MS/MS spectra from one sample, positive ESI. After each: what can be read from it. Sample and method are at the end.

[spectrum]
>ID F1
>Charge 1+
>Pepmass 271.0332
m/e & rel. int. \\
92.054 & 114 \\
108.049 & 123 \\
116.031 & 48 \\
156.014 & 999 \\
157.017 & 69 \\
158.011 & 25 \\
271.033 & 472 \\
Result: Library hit: sulfamethizole; C9H10N4O2S2; [M+H]+; Cc1nnc(NS(=O)(=O)c2ccc(N)cc2)s1. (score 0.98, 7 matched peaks). RT 2.2 min.

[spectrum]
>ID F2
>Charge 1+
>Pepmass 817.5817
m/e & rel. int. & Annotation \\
159.119 & 23 &  \\
213.166 & 25 &  \\
245.155 & 35 &  \\
255.209 & 22 &  \\
337.253 & 47 & C24H33O+ \\
355.264 & 999 & C24H35O2+ \\
356.268 & 235 &  \\
373.275 & 579 & C24H37O3+ \\
374.278 & 134 &  \\
375.296 & 25 &  \\
391.286 & 23 &  \\
799.567 & 51 & C48H79O9+ (loss of H2O) \\
800.578 & 35 &  \\
817.581 & 163 & precursor \\
Result: Ion formula C48H81O10+; adduct and structure open. Class: Steroids and steroid derivatives. Estimated probability 1.00. RT 4.6 min.
Ranked candidates for C24H40O5 [2M+H]+: cholic acid, CC(CCC(=O)O)C1CCC2C3C(O)CC4CC(O)CCC4(C)C3CC(O)C12C (0.30); none of these (0.70)

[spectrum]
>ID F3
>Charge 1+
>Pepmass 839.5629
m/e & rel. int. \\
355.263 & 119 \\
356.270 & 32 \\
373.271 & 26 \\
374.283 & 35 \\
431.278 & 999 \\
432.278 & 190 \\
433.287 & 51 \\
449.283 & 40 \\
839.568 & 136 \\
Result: Ion formula C48H80NaO10+; adduct and structure open. Class: Steroids and steroid derivatives. Estimated probability 1.00. RT 4.6 min.

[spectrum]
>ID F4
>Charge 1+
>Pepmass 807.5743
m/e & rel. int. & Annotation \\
357.243 & 43 & C23H33O3+ \\
357.281 & 368 & C24H37O2+ \\
358.283 & 103 &  \\
415.282 & 999 &  \\
416.287 & 327 &  \\
417.289 & 38 &  \\
431.247 & 77 &  \\
433.294 & 346 &  \\
434.295 & 77 &  \\
449.256 & 218 & C25H37O7+ \\
450.259 & 55 &  \\
467.270 & 43 &  \\
805.529 & 41 &  \\
807.565 & 58 &  \\
Result: Ion formula C48H80NaO8+; adduct and structure open. Class: Steroids and steroid derivatives. Estimated probability 1.00. RT 5.2 min.

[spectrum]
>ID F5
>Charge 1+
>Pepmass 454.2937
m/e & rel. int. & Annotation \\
155.014 & 21 &  \\
216.065 & 40 &  \\
282.280 & 99 & C18H36NO+ \\
283.283 & 21 &  \\
313.275 & 999 & C19H37O3+ \\
314.278 & 188 &  \\
393.240 & 103 & C19H38O6P+ (loss of C2H7NO) \\
436.283 & 169 & C21H43NO6P+ (loss of H2O) \\
437.288 & 33 &  \\
454.293 & 484 &  \\
Result: [M+H]+ of LPE 16:0, C21H44NO7P (rule-based lipid annotation). RT 5.9 min.

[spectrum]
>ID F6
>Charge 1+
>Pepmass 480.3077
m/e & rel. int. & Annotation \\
165.093 & 79 &  \\
216.062 & 70 & C5H15NO6P+ \\
289.942 & 70 &  \\
308.296 & 102 & C20H38NO+ \\
310.315 & 140 &  \\
337.282 & 77 &  \\
339.291 & 999 & C21H39O3+ \\
340.297 & 216 &  \\
341.306 & 212 & C21H41O3+ \\
443.356 & 83 &  \\
453.475 & 90 &  \\
462.319 & 124 &  \\
478.346 & 79 &  \\
480.307 & 480 & precursor \\
Result: LPE 18:1, C23H46NO7P, [M+H]+; lysophosphatidylethanolamine by its class-specific fragments. The chain is known only by its carbons and double bonds. RT 6.0 min.

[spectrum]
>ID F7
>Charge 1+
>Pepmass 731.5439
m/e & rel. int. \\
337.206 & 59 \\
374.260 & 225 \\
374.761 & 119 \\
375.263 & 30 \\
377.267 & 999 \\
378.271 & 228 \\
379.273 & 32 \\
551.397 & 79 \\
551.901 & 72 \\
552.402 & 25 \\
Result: Ion formula C42H76NaO8+; adduct and structure open. Estimated probability 0.99. RT 6.8 min.

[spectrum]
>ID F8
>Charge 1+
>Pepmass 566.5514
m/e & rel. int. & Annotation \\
104.112 & 164 &  \\
264.270 & 455 & C18H34N+ \\
265.276 & 132 &  \\
280.264 & 198 & C18H34NO+ \\
282.282 & 321 & C18H36NO+ \\
284.288 & 73 &  \\
298.272 & 122 & C18H36NO2+ \\
300.291 & 251 & C18H38NO2+ \\
310.318 & 82 &  \\
546.532 & 139 &  \\
548.550 & 180 &  \\
564.434 & 302 &  \\
564.530 & 282 &  \\
566.549 & 999 & precursor \\
Result: Level 3: Cer 18:1;O2/18:0 | C36H71NO3 | [M+H]+. RT 8.7 min.

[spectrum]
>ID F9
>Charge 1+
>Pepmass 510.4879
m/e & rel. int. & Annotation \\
209.047 & 79 &  \\
236.239 & 801 & C16H30N+ \\
237.241 & 185 &  \\
256.261 & 126 &  \\
264.271 & 902 &  \\
265.275 & 128 &  \\
282.282 & 88 &  \\
474.460 & 211 &  \\
492.475 & 999 & C32H62NO2+ (loss of H2O) \\
493.491 & 419 &  \\
494.486 & 99 &  \\
495.489 & 88 &  \\
508.331 & 81 &  \\
508.581 & 74 &  \\
Result: Lipid: Cer 32:1;O2 (C32H63NO3, [M+H]+). RT 9.2 min.

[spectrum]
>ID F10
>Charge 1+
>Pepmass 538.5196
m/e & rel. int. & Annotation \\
252.271 & 105 &  \\
264.271 & 999 & C18H34N+ \\
265.274 & 110 &  \\
282.245 & 41 & C17H32NO2+ \\
282.281 & 340 & C18H36NO+ \\
284.290 & 44 &  \\
298.288 & 55 &  \\
300.290 & 310 & C18H38NO2+ \\
301.292 & 64 &  \\
502.498 & 98 & C34H64NO+ (loss of 2 H2O) \\
520.508 & 597 & C34H66NO2+ (loss of H2O) \\
521.510 & 193 &  \\
522.518 & 58 &  \\
538.516 & 144 & precursor \\
Result: Level 3: Cer 18:1;O2/16:0 | C34H67NO3 | [M+H]+. RT 9.8 min.

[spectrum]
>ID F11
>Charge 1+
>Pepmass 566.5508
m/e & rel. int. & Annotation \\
97.109 & 144 &  \\
139.153 & 150 &  \\
226.953 & 256 &  \\
263.233 & 133 &  \\
264.269 & 769 & C18H34N+ \\
265.273 & 180 &  \\
280.266 & 495 &  \\
282.279 & 637 & C18H36NO+ \\
283.278 & 136 &  \\
298.280 & 259 &  \\
300.290 & 958 & C18H38NO2+ \\
564.502 & 141 &  \\
564.543 & 304 &  \\
566.555 & 999 & precursor \\
Result: Fragments are those of a ceramide. Mass fits Cer 18:1;O2/18:0, C36H71NO3, as [M+H]+. Double-bond positions are not determined. RT 10.2 min.

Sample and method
Organism or sample type: Homo sapiens
MS platform: impact
Time: day 6
Material: feces
Clinical group: healthy
Extract: ethanol-water (9:1)
Method: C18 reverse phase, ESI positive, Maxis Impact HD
Project: Malawi Legume Study
Keywords: Stool, metabolomics
MassIVE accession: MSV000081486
